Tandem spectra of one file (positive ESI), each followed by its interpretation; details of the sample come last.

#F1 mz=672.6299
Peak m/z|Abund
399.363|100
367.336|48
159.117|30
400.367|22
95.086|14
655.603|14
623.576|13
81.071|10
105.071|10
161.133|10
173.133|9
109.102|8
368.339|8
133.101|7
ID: Composition C44H82NO3+; not identified further. Class: Steroids and steroid derivatives. Confidence 1.00. Retention time: 17.1 min.

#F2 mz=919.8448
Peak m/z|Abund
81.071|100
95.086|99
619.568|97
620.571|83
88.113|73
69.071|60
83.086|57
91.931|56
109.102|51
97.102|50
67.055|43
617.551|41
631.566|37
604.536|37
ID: Composition C57H111N2O6+; not identified further. This ion alone may not settle the call. Confidence 0.97. Retention time: 17.2 min.

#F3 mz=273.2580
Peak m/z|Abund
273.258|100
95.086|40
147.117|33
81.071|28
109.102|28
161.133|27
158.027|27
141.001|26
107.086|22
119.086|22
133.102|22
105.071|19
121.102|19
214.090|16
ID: Composition C20H33+; not identified further. Confidence 1.00. Retention time: 17.0 min.

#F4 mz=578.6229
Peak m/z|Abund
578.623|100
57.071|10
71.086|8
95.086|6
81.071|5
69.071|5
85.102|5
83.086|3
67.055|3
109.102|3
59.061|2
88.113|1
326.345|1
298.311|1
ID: Composition C39H80NO+; not identified further. Confidence 0.96. Retention time: 16.3 min.
Possible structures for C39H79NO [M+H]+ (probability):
- 0.30 nonatriacontanamide, CCCCCCCCCCCCCCCCCCCCCCCCCCCCCCCCCCCCCCC(N)=O
- 0.70 something else

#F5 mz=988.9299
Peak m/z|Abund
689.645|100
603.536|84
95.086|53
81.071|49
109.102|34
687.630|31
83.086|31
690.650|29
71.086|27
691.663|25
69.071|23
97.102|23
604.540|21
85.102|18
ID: Level 3: TG 60:2 | C63H118O6 | [M+NH4]+. Retention time: 17.9 min.

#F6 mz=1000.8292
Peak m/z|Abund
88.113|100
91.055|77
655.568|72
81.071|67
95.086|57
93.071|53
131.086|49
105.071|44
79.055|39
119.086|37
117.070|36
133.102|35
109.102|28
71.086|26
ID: Best ion formula, uncertain: C65H110NO6+. Confidence 0.50. Retention time: 16.4 min.

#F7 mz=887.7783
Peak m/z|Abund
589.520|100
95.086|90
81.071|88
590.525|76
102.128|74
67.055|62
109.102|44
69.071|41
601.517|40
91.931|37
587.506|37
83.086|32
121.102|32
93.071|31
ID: Composition C55H103N2O6+; not identified further. This ion alone may not settle the call. Confidence 0.91. Retention time: 16.3 min.

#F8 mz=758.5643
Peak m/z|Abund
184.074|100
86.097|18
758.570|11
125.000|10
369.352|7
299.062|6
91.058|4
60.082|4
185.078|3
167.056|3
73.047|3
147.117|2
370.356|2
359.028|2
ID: Lipid PC 34:2 (C42H80NO8P, [M+H]+); chains and positions are not fixed. Confidence 0.97. Retention time: 16.3 min.

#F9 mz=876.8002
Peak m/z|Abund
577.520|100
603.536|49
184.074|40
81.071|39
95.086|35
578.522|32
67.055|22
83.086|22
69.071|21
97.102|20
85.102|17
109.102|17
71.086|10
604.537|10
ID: Level 4: C55H106NO6+. Retention time: 17.7 min.

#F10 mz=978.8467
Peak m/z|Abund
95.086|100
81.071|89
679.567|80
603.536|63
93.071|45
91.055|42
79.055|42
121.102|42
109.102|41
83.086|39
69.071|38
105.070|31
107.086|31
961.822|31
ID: Lipid: TG 60:7 (C63H108O6, [M+NH4]+). Retention time: 16.7 min.

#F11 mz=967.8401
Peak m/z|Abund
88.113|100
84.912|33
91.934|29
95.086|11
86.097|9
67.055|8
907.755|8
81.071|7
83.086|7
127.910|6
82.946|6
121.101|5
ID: Composition C61H111N2O6+; not identified further. This ion alone may not settle the call. Confidence 0.90. Retention time: 16.6 min.

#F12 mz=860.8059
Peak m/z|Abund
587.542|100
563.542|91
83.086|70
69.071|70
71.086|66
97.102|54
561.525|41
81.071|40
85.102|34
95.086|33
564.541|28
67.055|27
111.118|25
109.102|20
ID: Composition C55H106NO5+; not identified further. Class: Glycerolipids. Confidence 0.99. Retention time: 17.0 min.

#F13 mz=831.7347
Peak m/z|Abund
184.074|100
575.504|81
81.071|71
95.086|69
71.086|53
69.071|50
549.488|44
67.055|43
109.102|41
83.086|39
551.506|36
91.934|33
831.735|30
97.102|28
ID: Fragments are those of a sphingomyelin. Mass fits SM 43:0;O2, C48H99N2O6P, as [M+H]+. Retention time: 16.5 min.

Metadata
Organism or sample type: Homo sapiens
Acquired on: Q-Exactive
Preparation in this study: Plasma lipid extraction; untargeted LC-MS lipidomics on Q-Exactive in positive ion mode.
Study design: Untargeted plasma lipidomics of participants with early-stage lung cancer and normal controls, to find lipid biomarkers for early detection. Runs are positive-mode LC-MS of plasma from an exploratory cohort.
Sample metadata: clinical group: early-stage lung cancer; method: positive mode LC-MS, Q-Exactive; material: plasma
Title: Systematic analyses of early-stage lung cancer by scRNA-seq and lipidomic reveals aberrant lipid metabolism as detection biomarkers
